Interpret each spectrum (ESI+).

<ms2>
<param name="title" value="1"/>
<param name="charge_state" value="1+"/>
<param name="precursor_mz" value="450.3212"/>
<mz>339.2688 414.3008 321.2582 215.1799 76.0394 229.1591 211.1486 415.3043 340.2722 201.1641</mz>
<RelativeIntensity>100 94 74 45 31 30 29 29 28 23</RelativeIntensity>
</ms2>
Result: The ion is C26H44NO5+. Likely class: Steroids and steroid derivatives. Possibly formed in the source. Estimated probability 1.00. RT = 1071 s.
Peak assignments: 414.3008 C26H40NO3+ | 339.2688 C24H35O+ | 321.2582 C24H33+ | 229.1591 C16H21O+ | 215.1799 C16H23+ | 211.1486 C16H19+ | 201.1641 C15H21+ | 76.0394 C2H6NO2+

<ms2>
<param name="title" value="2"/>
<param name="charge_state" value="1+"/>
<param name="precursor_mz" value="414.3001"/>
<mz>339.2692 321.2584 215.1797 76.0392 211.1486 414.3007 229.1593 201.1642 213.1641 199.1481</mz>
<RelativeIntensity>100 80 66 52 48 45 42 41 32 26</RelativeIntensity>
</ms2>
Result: The ion is C26H40NO3+. Likely class: Steroids and steroid derivatives. Possibly formed in the source. Estimated probability 1.00. RT = 1071 s.
Peak assignments: 414.3007 C26H40NO3+ precursor | 339.2692 C24H35O+ | 321.2584 C24H33+ | 229.1593 C16H21O+ | 215.1797 C16H23+ | 213.1641 C16H21+ | 211.1486 C16H19+ | 201.1642 C15H21+ | 199.1481 C15H19+ | 76.0392 C2H6NO2+

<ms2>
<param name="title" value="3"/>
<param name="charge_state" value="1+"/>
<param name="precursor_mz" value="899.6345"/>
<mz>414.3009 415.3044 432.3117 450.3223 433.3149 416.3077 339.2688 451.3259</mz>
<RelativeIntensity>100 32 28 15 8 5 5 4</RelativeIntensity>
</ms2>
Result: The ion is C52H87N2O10+. Likely class: Steroids and steroid derivatives. Estimated probability 1.00. RT = 1073 s.
Structure candidates for C26H43NO5 [2M+H]+, most likely first: 0.30 Glycoursodeoxycholic acid, CC(CCC(=O)NCC(=O)O)C1CCC2C3C(O)CC4CC(O)CCC4(C)C3CCC12C | 0.06 glycodeoxycholic acid, CC(CCC(=O)NCC(=O)O)C1CCC2C3CCC4CC(O)CCC4(C)C3CC(O)C12C | 0.05 Glycohyodeoxycholic acid, CC(CCC(=O)NCC(=O)O)C1CCC2C3CC(O)C4CC(O)CCC4(C)C3CCC12C | 0.59 other
Peak assignments: 450.3223 C26H44NO5+ | 432.3117 C26H42NO4+ | 414.3009 C26H40NO3+ | 339.2688 C24H35O+

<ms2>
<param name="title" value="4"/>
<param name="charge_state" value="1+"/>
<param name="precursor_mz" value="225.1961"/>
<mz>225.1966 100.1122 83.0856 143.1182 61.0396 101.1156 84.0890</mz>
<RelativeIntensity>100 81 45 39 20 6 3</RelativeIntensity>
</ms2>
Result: Best structure, with high confidence: Dicyclohexylurea, O=C(NC1CCCCC1)NC1CCCCC1 (C13H24N2O, [M+H]+). Likely class: Organic carbonic acids and derivatives. Estimated probability 0.98. RT = 1074 s.
Structure candidates for C13H24N2O [M+H]+, most likely first: 0.98 Dicyclohexylurea, O=C(NC1CCCCC1)NC1CCCCC1 | 0.02 other
Peak assignments: 225.1966 C13H25N2O+ precursor | 143.1182 C7H15N2O+ (*NC(=O)NC1CCCCC1) | 100.1122 C6H14N+ (*NC1CCCCC1) | 83.0856 C6H11+ (*C1CCCCC1)

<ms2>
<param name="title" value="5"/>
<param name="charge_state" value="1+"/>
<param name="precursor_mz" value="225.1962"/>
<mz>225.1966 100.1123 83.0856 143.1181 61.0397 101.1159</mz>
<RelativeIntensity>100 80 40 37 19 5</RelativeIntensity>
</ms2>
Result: Best structure, with high confidence: Dicyclohexylurea, O=C(NC1CCCCC1)NC1CCCCC1 (C13H24N2O, [M+H]+). Likely class: Organic carbonic acids and derivatives. Estimated probability 0.97. RT = 1075 s.
Structure candidates for C13H24N2O [M+H]+, most likely first: 0.97 Dicyclohexylurea, O=C(NC1CCCCC1)NC1CCCCC1 | 0.03 other
Peak assignments: 225.1966 C13H25N2O+ precursor | 143.1181 C7H15N2O+ (*NC(=O)NC1CCCCC1) | 100.1123 C6H14N+ (*NC1CCCCC1) | 83.0856 C6H11+ (*C1CCCCC1)

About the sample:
Acquired on: maXis
Preparation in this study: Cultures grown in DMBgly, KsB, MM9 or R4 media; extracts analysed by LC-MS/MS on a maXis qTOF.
Run type: medium control
Medium: KsB
Study: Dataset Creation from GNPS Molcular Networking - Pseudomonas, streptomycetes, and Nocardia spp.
